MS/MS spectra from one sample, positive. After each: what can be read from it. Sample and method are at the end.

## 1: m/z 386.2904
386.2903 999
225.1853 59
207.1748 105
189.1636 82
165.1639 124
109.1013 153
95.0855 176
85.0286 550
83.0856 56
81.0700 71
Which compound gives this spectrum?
Level 3: CAR 14:1;O | C21H39NO5 | [M+H]+. tR 6.9 min.
Fragment ions: 81.0700 C6H9+; 83.0856 C6H11+; 85.0286 C4H5O2+; 95.0855 C7H11+; 109.1013 C8H13+; 165.1639 C12H21+; 189.1636 C14H21+ loss of C7H19NO5; 207.1748 C14H23O+ loss of C7H17NO4; 225.1853 C14H25O2+ loss of C7H15NO3; 386.2903 C21H40NO5+ precursor

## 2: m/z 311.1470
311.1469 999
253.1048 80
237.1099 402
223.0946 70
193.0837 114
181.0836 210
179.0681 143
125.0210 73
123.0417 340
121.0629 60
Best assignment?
Likely formula C14H24O6 ([M+Na]+, ion C14H24NaO6+). Estimated probability 0.95. tR 5.1 min.
Fragment ions: 121.0629 C6H10NaO+ loss of C8H14O5; 123.0417 C5H8NaO2+ loss of C9H16O4; 125.0210 C4H6NaO3+ loss of C10H18O3; 179.0681 C8H12NaO3+ loss of C6H12O3; 181.0836 C8H14NaO3+ loss of C6H10O3; 193.0837 C9H14NaO3+ loss of C5H10O3; 223.0946 C10H16NaO4+ loss of C4H8O2; 237.1099 C11H18NaO4+ loss of C3H6O2; 253.1048 C11H18NaO5+ loss of C3H6O; 311.1469 C14H24NaO6+ precursor

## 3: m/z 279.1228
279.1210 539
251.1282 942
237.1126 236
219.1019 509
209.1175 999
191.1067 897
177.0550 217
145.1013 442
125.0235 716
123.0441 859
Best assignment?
No confident match or formula. tR 5.5 min.

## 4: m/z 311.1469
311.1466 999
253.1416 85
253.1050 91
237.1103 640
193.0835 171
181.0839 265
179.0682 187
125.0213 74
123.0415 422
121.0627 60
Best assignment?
Likely formula C14H24O6 ([M+Na]+, ion C14H24NaO6+). Estimated probability 0.94. tR 5.0 min.
Fragment ions: 121.0627 C6H10NaO+ loss of C8H14O5; 123.0415 C5H8NaO2+ loss of C9H16O4; 125.0213 C4H6NaO3+ loss of C10H18O3; 179.0682 C8H12NaO3+ loss of C6H12O3; 181.0839 C8H14NaO3+ loss of C6H10O3; 193.0835 C9H14NaO3+ loss of C5H10O3; 237.1103 C11H18NaO4+ loss of C3H6O2; 253.1050 C11H18NaO5+ loss of C3H6O; 253.1416 C12H22NaO4+ loss of C2H2O2; 311.1466 C14H24NaO6+ precursor

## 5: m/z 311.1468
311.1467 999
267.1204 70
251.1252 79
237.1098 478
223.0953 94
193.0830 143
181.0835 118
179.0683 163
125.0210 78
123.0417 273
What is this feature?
Likely formula C14H24O6 ([M+Na]+, ion C14H24NaO6+). Estimated probability 0.94. tR 4.7 min.
Fragment ions: 123.0417 C5H8NaO2+ loss of C9H16O4; 125.0210 C4H6NaO3+ loss of C10H18O3; 179.0683 C8H12NaO3+ loss of C6H12O3; 181.0835 C8H14NaO3+ loss of C6H10O3; 193.0830 C9H14NaO3+ loss of C5H10O3; 237.1098 C11H18NaO4+ loss of C3H6O2; 251.1252 C12H20NaO4+ loss of C2H4O2; 267.1204 C12H20NaO5+ loss of C2H4O; 311.1467 C14H24NaO6+ precursor

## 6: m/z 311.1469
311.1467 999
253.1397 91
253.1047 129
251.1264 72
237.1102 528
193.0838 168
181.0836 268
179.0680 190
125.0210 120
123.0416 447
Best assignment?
Likely formula C14H24O6 ([M+Na]+, ion C14H24NaO6+). Estimated probability 0.95. tR 5.2 min.
Fragment ions: 123.0416 C5H8NaO2+ loss of C9H16O4; 125.0210 C4H6NaO3+ loss of C10H18O3; 179.0680 C8H12NaO3+ loss of C6H12O3; 181.0836 C8H14NaO3+ loss of C6H10O3; 193.0838 C9H14NaO3+ loss of C5H10O3; 237.1102 C11H18NaO4+ loss of C3H6O2; 251.1264 C12H20NaO4+ loss of C2H4O2; 253.1047 C11H18NaO5+ loss of C3H6O; 311.1467 C14H24NaO6+ precursor

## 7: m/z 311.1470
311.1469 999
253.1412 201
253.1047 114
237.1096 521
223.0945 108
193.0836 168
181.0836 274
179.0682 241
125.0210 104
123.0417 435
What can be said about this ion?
Likely formula C14H24O6 ([M+Na]+, ion C14H24NaO6+). Estimated probability 0.95. tR 5.3 min.
Fragment ions: 123.0417 C5H8NaO2+ loss of C9H16O4; 125.0210 C4H6NaO3+ loss of C10H18O3; 179.0682 C8H12NaO3+ loss of C6H12O3; 181.0836 C8H14NaO3+ loss of C6H10O3; 193.0836 C9H14NaO3+ loss of C5H10O3; 223.0945 C10H16NaO4+ loss of C4H8O2; 237.1096 C11H18NaO4+ loss of C3H6O2; 253.1047 C11H18NaO5+ loss of C3H6O; 253.1412 C12H22NaO4+ loss of C2H2O2; 311.1469 C14H24NaO6+ precursor

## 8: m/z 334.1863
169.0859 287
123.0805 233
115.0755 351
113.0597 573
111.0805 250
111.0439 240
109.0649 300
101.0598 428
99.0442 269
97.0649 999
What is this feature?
Likely formula C15H24O7 ([M+NH4]+, ion C15H28NO7+). Estimated probability 0.92. tR 6.9 min.
Fragment ions: 97.0649 C6H9O+; 99.0442 C5H7O2+; 101.0598 C5H9O2+; 109.0649 C7H9O+; 111.0439 C6H7O2+; 111.0805 C7H11O+; 113.0597 C6H9O2+; 115.0755 C6H11O2+; 123.0805 C8H11O+; 169.0859 C9H13O3+ loss of C6H15NO4

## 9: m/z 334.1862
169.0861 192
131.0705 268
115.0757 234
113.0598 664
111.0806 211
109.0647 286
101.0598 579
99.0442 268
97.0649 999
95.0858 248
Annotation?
Likely formula C15H24O7 ([M+NH4]+, ion C15H28NO7+). Estimated probability 0.88. tR 7.2 min.
Fragment ions: 95.0858 C7H11+; 97.0649 C6H9O+; 99.0442 C5H7O2+; 101.0598 C5H9O2+; 109.0647 C7H9O+; 111.0806 C7H11O+; 113.0598 C6H9O2+; 115.0757 C6H11O2+; 131.0705 C6H11O3+; 169.0861 C9H13O3+ loss of C6H15NO4
Ranked candidates for C15H24O7 [M+NH4]+: 0.11 CC1(C)OCC(C2OC(C)(C)OC2C2OC(C)(C)OC2=O)O1; 0.89 something else

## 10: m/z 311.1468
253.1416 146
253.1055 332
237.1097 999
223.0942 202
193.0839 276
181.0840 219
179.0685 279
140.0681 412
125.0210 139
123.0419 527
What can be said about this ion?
Unassigned. tR 4.3 min.

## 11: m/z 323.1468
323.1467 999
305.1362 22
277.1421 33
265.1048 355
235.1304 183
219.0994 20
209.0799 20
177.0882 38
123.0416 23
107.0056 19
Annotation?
Likely formula C15H24O6 ([M+Na]+, ion C15H24NaO6+). Estimated probability 0.98. tR 4.6 min.
Fragment ions: 123.0416 C5H8NaO2+; 177.0882 C9H14NaO2+ loss of C6H10O4; 219.0994 C11H16NaO3+ loss of C4H8O3; 235.1304 C12H20NaO3+ loss of C3H4O3; 265.1048 C12H18NaO5+ loss of C3H6O; 277.1421 C14H22NaO4+ loss of CH2O2; 305.1362 C15H22NaO5+ loss of H2O; 323.1467 C15H24NaO6+ precursor

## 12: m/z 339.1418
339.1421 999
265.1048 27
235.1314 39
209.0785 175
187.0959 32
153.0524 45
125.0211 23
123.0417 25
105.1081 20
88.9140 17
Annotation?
Likely formula C15H24O7 ([M+Na]+, ion C15H24NaO7+). Estimated probability 0.94. tR 5.0 min.
Fragment ions: 123.0417 C5H8NaO2+; 125.0211 C4H6NaO3+; 153.0524 C6H10NaO3+ loss of C9H14O4; 187.0959 C9H15O4+ loss of C6H9NaO3; 209.0785 C9H14NaO4+ loss of C6H10O3; 235.1314 C12H20NaO3+ loss of C3H4O4; 265.1048 C12H18NaO5+ loss of C3H6O2; 339.1421 C15H24NaO7+ precursor

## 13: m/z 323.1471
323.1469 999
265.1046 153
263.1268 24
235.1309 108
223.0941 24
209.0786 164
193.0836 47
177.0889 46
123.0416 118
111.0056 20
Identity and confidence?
Likely formula C15H24O6 ([M+Na]+, ion C15H24NaO6+). Estimated probability 0.91. tR 6.3 min.
Fragment ions: 111.0056 C3H4NaO3+; 123.0416 C5H8NaO2+; 177.0889 C9H14NaO2+ loss of C6H10O4; 193.0836 C9H14NaO3+ loss of C6H10O3; 209.0786 C9H14NaO4+ loss of C6H10O2; 223.0941 C10H16NaO4+ loss of C5H8O2; 235.1309 C12H20NaO3+ loss of C3H4O3; 265.1046 C12H18NaO5+ loss of C3H6O; 323.1469 C15H24NaO6+ precursor

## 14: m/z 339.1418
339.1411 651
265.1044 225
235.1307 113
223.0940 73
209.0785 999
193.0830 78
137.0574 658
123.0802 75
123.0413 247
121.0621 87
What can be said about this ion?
Likely formula C15H24O7 ([M+Na]+, ion C15H24NaO7+). Estimated probability 0.91. tR 6.9 min.
Fragment ions: 121.0621 C6H10NaO+; 123.0413 C5H8NaO2+; 123.0802 C8H11O+; 137.0574 C6H10NaO2+; 193.0830 C9H14NaO3+ loss of C6H10O4; 209.0785 C9H14NaO4+ loss of C6H10O3; 223.0940 C10H16NaO4+ loss of C5H8O3; 235.1307 C12H20NaO3+ loss of C3H4O4; 265.1044 C12H18NaO5+ loss of C3H6O2; 339.1411 C15H24NaO7+ precursor

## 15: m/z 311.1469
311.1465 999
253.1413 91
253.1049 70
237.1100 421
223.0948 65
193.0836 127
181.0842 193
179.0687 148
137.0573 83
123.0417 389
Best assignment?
Likely formula C14H24O6 ([M+Na]+, ion C14H24NaO6+). Estimated probability 0.95. tR 5.5 min.
Fragment ions: 123.0417 C5H8NaO2+ loss of C9H16O4; 137.0573 C6H10NaO2+ loss of C8H14O4; 179.0687 C8H12NaO3+ loss of C6H12O3; 181.0842 C8H14NaO3+ loss of C6H10O3; 193.0836 C9H14NaO3+ loss of C5H10O3; 223.0948 C10H16NaO4+ loss of C4H8O2; 237.1100 C11H18NaO4+ loss of C3H6O2; 253.1049 C11H18NaO5+ loss of C3H6O; 253.1413 C12H22NaO4+ loss of C2H2O2; 311.1465 C14H24NaO6+ precursor

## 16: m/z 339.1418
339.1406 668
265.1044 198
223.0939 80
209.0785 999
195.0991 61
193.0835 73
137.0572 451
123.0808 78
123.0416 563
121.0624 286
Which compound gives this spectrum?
Likely formula C15H24O7 ([M+Na]+, ion C15H24NaO7+). Estimated probability 0.92. tR 7.1 min.
Fragment ions: 121.0624 C6H10NaO+; 123.0416 C5H8NaO2+; 123.0808 C8H11O+; 137.0572 C6H10NaO2+; 193.0835 C9H14NaO3+ loss of C6H10O4; 195.0991 C9H16NaO3+ loss of C6H8O4; 209.0785 C9H14NaO4+ loss of C6H10O3; 223.0939 C10H16NaO4+ loss of C5H8O3; 265.1044 C12H18NaO5+ loss of C3H6O2; 339.1406 C15H24NaO7+ precursor

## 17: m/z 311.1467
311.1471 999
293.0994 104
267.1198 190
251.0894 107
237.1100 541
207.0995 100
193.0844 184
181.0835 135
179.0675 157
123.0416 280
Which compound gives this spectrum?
Likely formula C14H24O6 ([M+Na]+, ion C14H24NaO6+). Estimated probability 0.92. tR 4.8 min.
Fragment ions: 123.0416 C5H8NaO2+ loss of C9H16O4; 179.0675 C8H12NaO3+ loss of C6H12O3; 181.0835 C8H14NaO3+ loss of C6H10O3; 193.0844 C9H14NaO3+ loss of C5H10O3; 207.0995 C10H16NaO3+ loss of C4H8O3; 237.1100 C11H18NaO4+ loss of C3H6O2; 251.0894 C11H16NaO5+ loss of C3H8O; 267.1198 C12H20NaO5+ loss of C2H4O; 311.1471 C14H24NaO6+ precursor

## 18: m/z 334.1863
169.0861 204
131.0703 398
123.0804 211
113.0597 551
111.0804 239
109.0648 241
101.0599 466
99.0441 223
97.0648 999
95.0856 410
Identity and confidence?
Likely formula C15H24O7 ([M+NH4]+, ion C15H28NO7+). Estimated probability 0.89. tR 7.0 min.
Fragment ions: 95.0856 C7H11+; 97.0648 C6H9O+; 99.0441 C5H7O2+; 101.0599 C5H9O2+; 109.0648 C7H9O+; 111.0804 C7H11O+; 113.0597 C6H9O2+; 123.0804 C8H11O+; 131.0703 C6H11O3+; 169.0861 C9H13O3+ loss of C6H15NO4
Ranked candidates for C15H24O7 [M+NH4]+: 0.11 CC1(C)OCC(C2OC(C)(C)OC2C2OC(C)(C)OC2=O)O1; 0.89 something else

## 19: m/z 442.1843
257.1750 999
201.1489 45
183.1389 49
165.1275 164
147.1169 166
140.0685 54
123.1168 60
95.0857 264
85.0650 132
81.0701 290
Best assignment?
Composition C17H33NO10P+; not identified further. Estimated probability 0.97. tR 5.2 min.
Fragment ions: 81.0701 C6H9+; 85.0650 C5H9O+; 95.0857 C7H11+; 123.1168 C9H15+; 147.1169 C11H15+; 165.1275 C11H17O+; 183.1389 C11H19O2+; 201.1489 C11H21O3+; 257.1750 C14H25O4+ loss of C3H8NO6P

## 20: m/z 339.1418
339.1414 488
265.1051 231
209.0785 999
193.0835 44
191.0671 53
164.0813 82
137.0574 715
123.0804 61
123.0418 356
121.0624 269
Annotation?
Likely formula C15H24O7 ([M+Na]+, ion C15H24NaO7+). Estimated probability 0.93. tR 7.0 min.
Fragment ions: 121.0624 C6H10NaO+; 123.0418 C5H8NaO2+; 123.0804 C8H11O+; 137.0574 C6H10NaO2+; 191.0671 C9H12NaO3+ loss of C6H12O4; 193.0835 C9H14NaO3+ loss of C6H10O4; 209.0785 C9H14NaO4+ loss of C6H10O3; 265.1051 C12H18NaO5+ loss of C3H6O2; 339.1414 C15H24NaO7+ precursor

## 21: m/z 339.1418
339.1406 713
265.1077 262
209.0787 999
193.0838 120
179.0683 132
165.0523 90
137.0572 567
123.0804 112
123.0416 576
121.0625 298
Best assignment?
Likely formula C15H24O7 ([M+Na]+, ion C15H24NaO7+). Estimated probability 0.92. tR 7.3 min.
Fragment ions: 121.0625 C6H10NaO+; 123.0416 C5H8NaO2+; 123.0804 C8H11O+; 137.0572 C6H10NaO2+; 165.0523 C7H10NaO3+ loss of C8H14O4; 179.0683 C8H12NaO3+ loss of C7H12O4; 193.0838 C9H14NaO3+ loss of C6H10O4; 209.0787 C9H14NaO4+ loss of C6H10O3; 265.1077 C14H17O5+ loss of CH7NaO2; 339.1406 C15H24NaO7+ precursor

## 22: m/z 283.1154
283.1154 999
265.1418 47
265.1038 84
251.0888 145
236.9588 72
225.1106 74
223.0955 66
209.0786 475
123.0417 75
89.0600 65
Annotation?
Likely formula C12H20O6 ([M+Na]+, ion C12H20NaO6+). Estimated probability 0.96. tR 4.3 min.
Fragment ions: 89.0600 C4H9O2+ loss of C8H11NaO4; 123.0417 C5H8NaO2+ loss of C7H12O4; 209.0786 C9H14NaO4+ loss of C3H6O2; 225.1106 C10H18NaO4+ loss of C2H2O2; 251.0888 C11H16NaO5+ loss of CH4O; 265.1038 C12H18NaO5+ loss of H2O; 283.1154 C12H20NaO6+ precursor

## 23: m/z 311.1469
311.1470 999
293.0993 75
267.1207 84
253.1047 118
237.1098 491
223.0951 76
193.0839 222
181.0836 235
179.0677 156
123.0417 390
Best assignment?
Likely formula C14H24O6 ([M+Na]+, ion C14H24NaO6+). Estimated probability 0.95. tR 4.9 min.
Fragment ions: 123.0417 C5H8NaO2+ loss of C9H16O4; 179.0677 C8H12NaO3+ loss of C6H12O3; 181.0836 C8H14NaO3+ loss of C6H10O3; 193.0839 C9H14NaO3+ loss of C5H10O3; 223.0951 C10H16NaO4+ loss of C4H8O2; 237.1098 C11H18NaO4+ loss of C3H6O2; 253.1047 C11H18NaO5+ loss of C3H6O; 267.1207 C12H20NaO5+ loss of C2H4O; 311.1470 C14H24NaO6+ precursor

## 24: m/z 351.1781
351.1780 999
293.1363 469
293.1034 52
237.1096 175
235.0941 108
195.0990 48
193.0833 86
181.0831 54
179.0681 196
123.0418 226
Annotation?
Likely formula C17H28O6 ([M+Na]+, ion C17H28NaO6+). Estimated probability 0.91. tR 6.6 min.
Fragment ions: 123.0418 C5H8NaO2+; 179.0681 C8H12NaO3+ loss of C9H16O3; 181.0831 C8H14NaO3+ loss of C9H14O3; 193.0833 C9H14NaO3+ loss of C8H14O3; 195.0990 C9H16NaO3+ loss of C8H12O3; 235.0941 C11H16NaO4+ loss of C6H12O2; 237.1096 C11H18NaO4+ loss of C6H10O2; 293.1363 C14H22NaO5+ loss of C3H6O; 351.1780 C17H28NaO6+ precursor
Ranked candidates for C17H28O6 [M+Na]+: 0.12 CC(=O)OC1C2OC(C)(C)OC2CCC12OC(C)(C)OC2(C)C; 0.05 CC(C)C=CC1(O)C(C2COC(C)(C)O2)OC2OC(C)(C)OC21; 0.83 something else

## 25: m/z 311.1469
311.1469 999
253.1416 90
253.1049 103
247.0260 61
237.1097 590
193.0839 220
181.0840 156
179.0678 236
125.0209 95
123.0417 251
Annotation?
Likely formula C14H24O6 ([M+Na]+, ion C14H24NaO6+). Estimated probability 0.96. tR 4.4 min.
Fragment ions: 123.0417 C5H8NaO2+ loss of C9H16O4; 125.0209 C4H6NaO3+ loss of C10H18O3; 179.0678 C8H12NaO3+ loss of C6H12O3; 181.0840 C8H14NaO3+ loss of C6H10O3; 193.0839 C9H14NaO3+ loss of C5H10O3; 237.1097 C11H18NaO4+ loss of C3H6O2; 253.1049 C11H18NaO5+ loss of C3H6O; 253.1416 C12H22NaO4+ loss of C2H2O2; 311.1469 C14H24NaO6+ precursor

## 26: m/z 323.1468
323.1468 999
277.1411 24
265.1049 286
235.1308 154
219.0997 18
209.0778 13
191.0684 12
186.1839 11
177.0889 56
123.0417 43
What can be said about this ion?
Likely formula C15H24O6 ([M+Na]+, ion C15H24NaO6+). Estimated probability 0.99. tR 4.4 min.
Fragment ions: 123.0417 C5H8NaO2+; 177.0889 C9H14NaO2+ loss of C6H10O4; 191.0684 C9H12NaO3+ loss of C6H12O3; 209.0778 C9H14NaO4+ loss of C6H10O2; 219.0997 C11H16NaO3+ loss of C4H8O3; 235.1308 C12H20NaO3+ loss of C3H4O3; 265.1049 C12H18NaO5+ loss of C3H6O; 277.1411 C14H22NaO4+ loss of CH2O2; 323.1468 C15H24NaO6+ precursor

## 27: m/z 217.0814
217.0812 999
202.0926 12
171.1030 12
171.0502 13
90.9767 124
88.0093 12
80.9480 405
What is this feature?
No confident match or formula. tR 6.8 min.

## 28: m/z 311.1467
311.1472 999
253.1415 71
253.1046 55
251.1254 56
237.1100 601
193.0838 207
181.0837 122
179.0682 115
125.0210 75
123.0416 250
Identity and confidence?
Likely formula C14H24O6 ([M+Na]+, ion C14H24NaO6+). Estimated probability 0.96. tR 4.6 min.
Fragment ions: 123.0416 C5H8NaO2+ loss of C9H16O4; 125.0210 C4H6NaO3+ loss of C10H18O3; 179.0682 C8H12NaO3+ loss of C6H12O3; 181.0837 C8H14NaO3+ loss of C6H10O3; 193.0838 C9H14NaO3+ loss of C5H10O3; 237.1100 C11H18NaO4+ loss of C3H6O2; 251.1254 C12H20NaO4+ loss of C2H4O2; 253.1046 C11H18NaO5+ loss of C3H6O; 253.1415 C12H22NaO4+ loss of C2H2O2; 311.1472 C14H24NaO6+ precursor

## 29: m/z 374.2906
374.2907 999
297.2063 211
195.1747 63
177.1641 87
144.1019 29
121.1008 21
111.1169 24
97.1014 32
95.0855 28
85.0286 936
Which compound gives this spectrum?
Level 3: CAR 13:0;O | C20H39NO5 | [M+H]+. tR 6.7 min.
Fragment ions: 85.0286 C4H5O2+; 177.1641 C13H21+ loss of C7H19NO5; 195.1747 C13H23O+ loss of C7H17NO4; 297.2063 C17H29O4+ loss of C3H11NO; 374.2907 C20H40NO5+ precursor

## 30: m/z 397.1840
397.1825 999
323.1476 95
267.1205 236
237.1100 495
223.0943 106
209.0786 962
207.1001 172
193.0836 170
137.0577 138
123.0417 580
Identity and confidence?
Likely formula C18H30O8 ([M+Na]+, ion C18H30NaO8+). Estimated probability 0.98. tR 6.7 min.
Fragment ions: 123.0417 C5H8NaO2+; 137.0577 C6H10NaO2+; 193.0836 C9H14NaO3+; 207.1001 C10H16NaO3+ loss of C8H14O5; 209.0786 C9H14NaO4+ loss of C9H16O4; 223.0943 C10H16NaO4+ loss of C8H14O4; 237.1100 C11H18NaO4+ loss of C7H12O4; 267.1205 C12H20NaO5+ loss of C6H10O3; 323.1476 C15H24NaO6+ loss of C3H6O2; 397.1825 C18H30NaO8+ precursor

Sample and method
Study organism: Coral
Mass spectrometer: Q Exactive
Study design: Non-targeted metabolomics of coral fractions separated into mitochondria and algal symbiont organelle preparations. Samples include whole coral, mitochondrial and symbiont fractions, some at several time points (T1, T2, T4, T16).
Run details: material: whole coral
Title: Coral Organelles
